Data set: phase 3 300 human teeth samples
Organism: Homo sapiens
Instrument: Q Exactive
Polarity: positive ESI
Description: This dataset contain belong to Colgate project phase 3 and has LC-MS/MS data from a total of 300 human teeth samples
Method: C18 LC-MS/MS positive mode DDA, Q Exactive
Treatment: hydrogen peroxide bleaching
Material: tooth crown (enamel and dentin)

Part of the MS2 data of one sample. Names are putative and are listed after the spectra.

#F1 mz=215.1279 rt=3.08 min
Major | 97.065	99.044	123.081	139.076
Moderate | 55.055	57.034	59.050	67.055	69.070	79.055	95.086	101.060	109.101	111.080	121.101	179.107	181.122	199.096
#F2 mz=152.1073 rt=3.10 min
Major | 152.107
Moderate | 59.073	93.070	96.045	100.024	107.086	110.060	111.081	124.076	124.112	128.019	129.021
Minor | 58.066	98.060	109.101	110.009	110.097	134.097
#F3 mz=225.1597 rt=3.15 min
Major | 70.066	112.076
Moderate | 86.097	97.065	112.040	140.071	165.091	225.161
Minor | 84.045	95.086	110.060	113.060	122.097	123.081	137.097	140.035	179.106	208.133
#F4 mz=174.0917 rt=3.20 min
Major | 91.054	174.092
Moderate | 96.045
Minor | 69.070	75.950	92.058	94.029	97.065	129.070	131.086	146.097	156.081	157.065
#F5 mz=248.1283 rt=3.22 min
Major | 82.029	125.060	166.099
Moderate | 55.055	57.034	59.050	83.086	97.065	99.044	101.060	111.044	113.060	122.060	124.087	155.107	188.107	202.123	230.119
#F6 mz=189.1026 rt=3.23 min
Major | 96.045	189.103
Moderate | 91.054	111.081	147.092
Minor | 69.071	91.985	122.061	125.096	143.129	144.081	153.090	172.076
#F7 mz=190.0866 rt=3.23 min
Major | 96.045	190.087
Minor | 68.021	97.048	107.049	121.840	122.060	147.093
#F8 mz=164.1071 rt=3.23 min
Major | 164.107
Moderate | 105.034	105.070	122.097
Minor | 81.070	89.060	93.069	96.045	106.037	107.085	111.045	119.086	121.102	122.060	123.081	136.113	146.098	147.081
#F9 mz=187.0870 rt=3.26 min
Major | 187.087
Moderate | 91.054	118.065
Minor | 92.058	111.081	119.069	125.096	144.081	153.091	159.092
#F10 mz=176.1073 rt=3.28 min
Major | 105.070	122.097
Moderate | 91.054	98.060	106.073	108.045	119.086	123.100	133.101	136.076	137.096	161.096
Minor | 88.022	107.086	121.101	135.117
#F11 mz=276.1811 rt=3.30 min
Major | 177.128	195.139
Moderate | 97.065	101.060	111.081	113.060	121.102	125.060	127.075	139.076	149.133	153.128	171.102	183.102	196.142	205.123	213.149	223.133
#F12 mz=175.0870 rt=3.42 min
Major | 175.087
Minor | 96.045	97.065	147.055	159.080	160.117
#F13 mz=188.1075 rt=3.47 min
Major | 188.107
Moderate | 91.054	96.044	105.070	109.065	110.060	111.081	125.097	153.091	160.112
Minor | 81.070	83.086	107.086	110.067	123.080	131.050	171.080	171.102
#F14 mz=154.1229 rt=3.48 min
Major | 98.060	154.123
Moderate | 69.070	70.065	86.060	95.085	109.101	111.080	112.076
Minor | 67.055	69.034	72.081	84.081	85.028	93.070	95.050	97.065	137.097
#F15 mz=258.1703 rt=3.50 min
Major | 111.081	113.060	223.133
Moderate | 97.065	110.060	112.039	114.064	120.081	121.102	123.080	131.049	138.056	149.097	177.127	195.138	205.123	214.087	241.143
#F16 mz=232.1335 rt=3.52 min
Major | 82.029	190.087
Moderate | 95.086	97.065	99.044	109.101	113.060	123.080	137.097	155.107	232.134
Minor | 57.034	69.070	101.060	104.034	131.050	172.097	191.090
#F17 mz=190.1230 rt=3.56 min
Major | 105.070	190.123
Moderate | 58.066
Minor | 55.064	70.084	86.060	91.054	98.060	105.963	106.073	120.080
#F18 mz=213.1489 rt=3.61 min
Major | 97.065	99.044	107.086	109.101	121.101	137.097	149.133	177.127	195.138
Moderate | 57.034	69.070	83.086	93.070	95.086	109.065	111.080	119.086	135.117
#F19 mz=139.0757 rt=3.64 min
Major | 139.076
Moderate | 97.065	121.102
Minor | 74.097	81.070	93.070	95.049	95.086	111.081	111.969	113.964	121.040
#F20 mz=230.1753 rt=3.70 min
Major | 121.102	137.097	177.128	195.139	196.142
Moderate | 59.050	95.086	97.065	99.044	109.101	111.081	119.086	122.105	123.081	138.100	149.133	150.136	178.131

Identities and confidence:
F1 (215.1279): Ion C11H19O4+, likely [M+H]+ of C11H18O4; structure open.
Peak assignments: 55.055 = C4H7+ (C7H12O4 lost); 57.034 = C3H5O+ (C8H14O3 lost); 59.050 = C3H7O+ (C8H12O3 lost); 67.055 = C5H7+ (C6H12O4 lost); 69.070 = C5H9+ (C6H10O4 lost); 79.055 = C6H7+ (C5H12O4 lost); 95.086 = C7H11+ (C4H8O4 lost); 97.065 = C6H9O+ (C5H10O3 lost); 99.044 = C5H7O2+ (C6H12O2 lost); 101.060 = C5H9O2+ (C6H10O2 lost); 109.101 = C8H13+ (C3H6O4 lost); 111.080 = C7H11O+ (C4H8O3 lost); 121.101 = C9H13+ (C2H6O4 lost); 123.081 = C8H11O+ (C3H8O3 lost); 139.076 = C8H11O2+ (C3H8O2 lost); 179.107 = C11H15O2+ (2 H2O lost); 199.096 = C10H15O4+ (CH4 lost)
F2 (152.1073): Ion formula C9H14NO+; adduct and structure open.
Peak assignments: 58.066 = C3H8N+ (C6H6O lost); 93.070 = C7H9+ (C2H5NO lost); 96.045 = C5H6NO+ (C4H8 lost); 98.060 = C5H8NO+ (C4H6 lost); 107.086 = C8H11+ (CH3NO lost); 109.101 = C8H13+ (HNCO lost); 110.060 = C6H8NO+ (C3H6 lost); 110.097 = C7H12N+ (C2H2O lost); 111.081 = C7H11O+ (C2H3N lost); 124.076 = C7H10NO+ (C2H4 lost); 124.112 = C8H14N+ (CO lost); 134.097 = C9H12N+ (H2O lost); 152.107 = C9H14NO+ precursor
F3 (225.1597): Ion formula C12H21N2O2+; adduct and structure open. Likely class: Carboxylic acids and derivatives. Confidence 0.99.
Peak assignments: 70.066 = C4H8N+ (C8H13NO2 lost); 84.045 = C4H6NO+ (C8H15NO lost); 86.097 = C5H12N+ (C7H9NO2 lost); 97.065 = C6H9O+ (C6H12N2O lost); 112.040 = C5H6NO2+ (C7H15N lost); 112.076 = C6H10NO+ (C6H11NO lost); 140.071 = C7H10NO2+ (C5H11N lost); 165.091 = C10H13O2+ (C2H8N2 lost); 208.133 = C12H18NO2+ (NH3 lost); 225.161 = C12H21N2O2+ precursor
F4 (174.0917): Ion C11H12NO+, likely [M+H]+ of C11H11NO; structure open.
Peak assignments: 91.054 = C7H7+ (C4H5NO lost); 96.045 = C5H6NO+ (C6H6 lost); 129.070 = C10H9+ (CH3NO lost); 131.086 = C10H11+ (HNCO lost); 146.097 = C10H12N+ (CO lost); 174.092 = C11H12NO+ precursor
F5 (248.1283): Ion C14H18NO3+, likely [M+H]+ of C14H17NO3; structure open.
Peak assignments: 55.055 = C4H7+ (C10H11NO3 lost); 57.034 = C3H5O+ (C11H13NO2 lost); 59.050 = C3H7O+ (C11H11NO2 lost); 82.029 = C4H4NO+ (C10H14O2 lost); 83.086 = C6H11+ (C8H7NO3 lost); 97.065 = C6H9O+ (C8H9NO2 lost); 99.044 = C5H7O2+ (C9H11NO lost); 101.060 = C5H9O2+ (C9H9NO lost); 111.044 = C6H7O2+ (C8H11NO lost); 113.060 = C6H9O2+ (C8H9NO lost); 122.060 = C7H8NO+ (C7H10O2 lost); 125.060 = C7H9O2+ (C7H9NO lost); 155.107 = C9H15O2+ (C5H3NO lost); 166.099 = C10H14O2+•; 188.107 = C12H14NO+ (C2H4O2 lost); 202.123 = C13H16NO+ (CH2O2 lost); 230.119 = C14H16NO2+ (H2O lost)
F6 (189.1026): Ion C11H13N2O+, likely [M+H]+ of C11H12N2O; structure open.
Peak assignments: 91.054 = C7H7+ (C4H6N2O lost); 96.045 = C5H6NO+ (C6H7N lost); 111.081 = C7H11O+ (C4H2N2 lost); 147.092 = C9H11N2+ (C2H2O lost); 189.103 = C11H13N2O+ precursor
F7 (190.0866): Ion formula C11H12NO2+; adduct and structure open.
Peak assignments: 96.045 = C5H6NO+ (C6H6O lost); 190.087 = C11H12NO2+ precursor
F8 (164.1071): Ion formula C10H14NO+; adduct and structure open. Confidence 1.00.
Peak assignments: 81.070 = C6H9+ (C4H5NO lost); 93.069 = C7H9+ (C3H5NO lost); 96.045 = C5H6NO+ (C5H8 lost); 105.034 = C7H5O+ (C3H9N lost); 105.070 = C8H9+ (C2H5NO lost); 107.085 = C8H11+ (C2H3NO lost); 119.086 = C9H11+ (CH3NO lost); 121.102 = C9H13+ (HNCO lost); 122.060 = C7H8NO+ (C3H6 lost); 122.097 = C8H12N+ (C2H2O lost); 123.081 = C8H11O+ (C2H3N lost); 136.113 = C9H14N+ (CO lost); 147.081 = C10H11O+ (NH3 lost); 164.107 = C10H14NO+ precursor
F9 (187.0870): Tentative composition C11H11N2O+. Confidence 0.83.
Peak assignments: 91.054 = C7H7+ (C4H4N2O lost); 118.065 = C8H8N+ (C3H3NO lost); 159.092 = C10H11N2+ (CO lost); 187.087 = C11H11N2O+ precursor
F10 (176.1073): Ion C11H14NO+, likely [M+H]+ of C11H13NO; structure open.
Peak assignments: 91.054 = C7H7+ (C4H7NO lost); 98.060 = C5H8NO+ (C6H6 lost); 105.070 = C8H9+ (C3H5NO lost); 108.045 = C6H6NO+ (C5H8 lost); 119.086 = C9H11+ (C2H3NO lost); 121.101 = C9H13+ (C2HNO lost); 122.097 = C8H12N+ (C3H2O lost); 133.101 = C10H13+ (HNCO lost); 136.076 = C8H10NO+ (C3H4 lost); 137.096 = C9H13O+ (C2HN lost)
Possible structures for C11H13NO [M+H]+ (probability): C3 1 N-Acyl 2-phenylethylamine, C=CC(=O)NCCc1ccccc1 (0.13); something else (0.87)
F11 (276.1811): Ion C13H26NO5+, likely [M+NH4]+ of C13H22O5; structure open.
Peak assignments: 97.065 = C6H9O+ (C7H17NO4 lost); 101.060 = C5H9O2+ (C8H17NO3 lost); 111.081 = C7H11O+ (C6H15NO4 lost); 113.060 = C6H9O2+ (C7H17NO3 lost); 121.102 = C9H13+ (C4H13NO5 lost); 125.060 = C7H9O2+ (C6H17NO3 lost); 127.075 = C7H11O2+ (C6H15NO3 lost); 139.076 = C8H11O2+ (C5H15NO3 lost); 149.133 = C11H17+ (C2H9NO5 lost); 153.128 = C10H17O+ (C3H9NO4 lost); 171.102 = C9H15O3+ (C4H11NO2 lost); 177.128 = C12H17O+ (CH9NO4 lost); 183.102 = C10H15O3+ (C3H11NO2 lost); 195.139 = C12H19O2+ (CH7NO3 lost); 205.123 = C13H17O2+ (H9NO3 lost); 213.149 = C12H21O3+ (CH5NO2 lost); 223.133 = C13H19O3+ (2 H2O + NH3 lost)
F12 (175.0870): Ion C10H11N2O+, likely [M+H]+ of C10H10N2O; structure open.
Peak assignments: 96.045 = C5H6NO+ (C5H5N lost); 97.065 = C6H9O+ (C4H2N2 lost); 147.055 = C8H7N2O+ (C2H4 lost); 175.087 = C10H11N2O+ precursor
Possible structures for C10H10N2O [M+H]+ (probability): 1-ethoxy-2,6-naphthyridine, CCOc1nccc2cnccc12 (0.09); 6-ethoxyisoindol-1-imine, CCOc1ccc2c(c1)C(=N)N=C2 (0.04); something else (0.87)
F13 (188.1075): Ion formula C12H14NO+; adduct and structure open. Confidence 0.98.
Peak assignments: 81.070 = C6H9+ (C6H5NO lost); 83.086 = C6H11+ (C6H3NO lost); 91.054 = C7H7+ (C5H7NO lost); 96.044 = C5H6NO+ (C7H8 lost); 105.070 = C8H9+ (C4H5NO lost); 107.086 = C8H11+ (C4H3NO lost); 109.065 = C7H9O+ (C5H5N lost); 110.060 = C6H8NO+ (C6H6 lost); 111.081 = C7H11O+ (C5H3N lost); 123.080 = C8H11O+ (C4H3N lost); 131.050 = C9H7O+ (C3H7N lost); 160.112 = C11H14N+ (CO lost); 171.080 = C12H11O+ (NH3 lost); 188.107 = C12H14NO+ precursor
F14 (154.1229): Ion formula C9H16NO+; adduct and structure open. Confidence 1.00.
Peak assignments: 67.055 = C5H7+ (C4H9NO lost); 69.070 = C5H9+ (C4H7NO lost); 70.065 = C4H8N+ (C5H8O lost); 72.081 = C4H10N+ (C5H6O lost); 86.060 = C4H8NO+ (C5H8 lost); 93.070 = C7H9+ (C2H7NO lost); 95.085 = C7H11+ (C2H5NO lost); 98.060 = C5H8NO+ (C4H8 lost); 109.101 = C8H13+ (CH3NO lost); 111.080 = C7H11O+ (C2H5N lost); 112.076 = C6H10NO+ (C3H6 lost); 137.097 = C9H13O+ (NH3 lost); 154.123 = C9H16NO+ precursor
F15 (258.1703): Ion formula C13H24NO4+; adduct and structure open. Confidence 1.00.
Peak assignments: 97.065 = C6H9O+ (C7H15NO3 lost); 111.081 = C7H11O+ (C6H13NO3 lost); 113.060 = C6H9O2+ (C7H15NO2 lost); 121.102 = C9H13+ (C4H11NO4 lost); 123.080 = C8H11O+ (C5H13NO3 lost); 131.049 = C9H7O+ (C4H17NO3 lost); 149.097 = C10H13O+ (C3H11NO3 lost); 177.127 = C12H17O+ (CH7NO3 lost); 195.138 = C12H19O2+ (CH5NO2 lost); 205.123 = C13H17O2+ (2 H2O + NH3 lost); 223.133 = C13H19O3+ (H2O + NH3 lost); 241.143 = C13H21O4+ (NH3 lost)
F16 (232.1335): Ion formula C14H18NO2+; adduct and structure open. Confidence 0.91.
Peak assignments: 69.070 = C5H9+ (C9H9NO2 lost); 82.029 = C4H4NO+ (C10H14O lost); 95.086 = C7H11+ (C7H7NO2 lost); 97.065 = C6H9O+ (C8H9NO lost); 99.044 = C5H7O2+ (C9H11N lost); 109.101 = C8H13+ (C6H5NO2 lost); 113.060 = C6H9O2+ (C8H9N lost); 123.080 = C8H11O+ (C6H7NO lost); 137.097 = C9H13O+ (C5H5NO lost); 155.107 = C9H15O2+ (C5H3N lost); 190.087 = C11H12NO2+ (C3H6 lost); 232.134 = C14H18NO2+ precursor
F17 (190.1230): Ion C12H16NO+, likely [M+H]+ of C12H15NO; structure open.
Peak assignments: 58.066 = C3H8N+ (C9H8O lost); 86.060 = C4H8NO+ (C8H8 lost); 91.054 = C7H7+ (C5H9NO lost); 105.070 = C8H9+ (C4H7NO lost); 190.123 = C12H16NO+ precursor
F18 (213.1489): Ion C12H21O3+, likely [M+H]+ of C12H20O3; structure open. Confidence 0.86.
Peak assignments: 57.034 = C3H5O+ (C9H16O2 lost); 69.070 = C5H9+ (C7H12O3 lost); 83.086 = C6H11+ (C6H10O3 lost); 93.070 = C7H9+ (C5H12O3 lost); 95.086 = C7H11+ (C5H10O3 lost); 97.065 = C6H9O+ (C6H12O2 lost); 99.044 = C5H7O2+ (C7H14O lost); 107.086 = C8H11+ (C4H10O3 lost); 109.065 = C7H9O+ (C5H12O2 lost); 109.101 = C8H13+ (C4H8O3 lost); 111.080 = C7H11O+ (C5H10O2 lost); 119.086 = C9H11+ (C3H10O3 lost); 121.101 = C9H13+ (C3H8O3 lost); 135.117 = C10H15+ (C2H6O3 lost); 137.097 = C9H13O+ (C3H8O2 lost); 149.133 = C11H17+ (CH2O2 + H2O lost); 177.127 = C12H17O+ (2 H2O lost); 195.138 = C12H19O2+ (H2O lost)
F19 (139.0757): Ion formula C8H11O2+; adduct and structure open.
Peak assignments: 81.070 = C6H9+ (C2H2O2 lost); 93.070 = C7H9+ (CH2O2 lost); 95.049 = C6H7O+ (C2H4O lost); 95.086 = C7H11+ (CO2 lost); 97.065 = C6H9O+ (C2H2O lost); 111.081 = C7H11O+ (CO lost); 139.076 = C8H11O2+ precursor
Possible structures for C8H10O2 [M+H]+ (probability): Anisyl alcohol, COc1ccc(CO)cc1 (0.05); [(E)-hex-2-en-4-ynyl] acetate, CC#CC=CCOC(C)=O (0.04); 3-Acetyl-2,5-dimethylfuran, CC(=O)c1cc(C)oc1C (0.03); something else (0.88)
F20 (230.1753): Ion C12H24NO3+, likely [M+NH4]+ of C12H20O3; structure open. Likely class: Lactones. Confidence 0.93.
Peak assignments: 59.050 = C3H7O+ (C9H17NO2 lost); 95.086 = C7H11+ (C5H13NO3 lost); 97.065 = C6H9O+ (C6H15NO2 lost); 99.044 = C5H7O2+ (C7H17NO lost); 109.101 = C8H13+ (C4H11NO3 lost); 111.081 = C7H11O+ (C5H13NO2 lost); 119.086 = C9H11+ (C3H13NO3 lost); 121.102 = C9H13+ (C3H11NO3 lost); 123.081 = C8H11O+ (C4H13NO2 lost); 137.097 = C9H13O+ (C3H11NO2 lost); 149.133 = C11H17+ (CH7NO3 lost); 177.128 = C12H17O+ (2 H2O + NH3 lost); 195.139 = C12H19O2+ (H2O + NH3 lost)
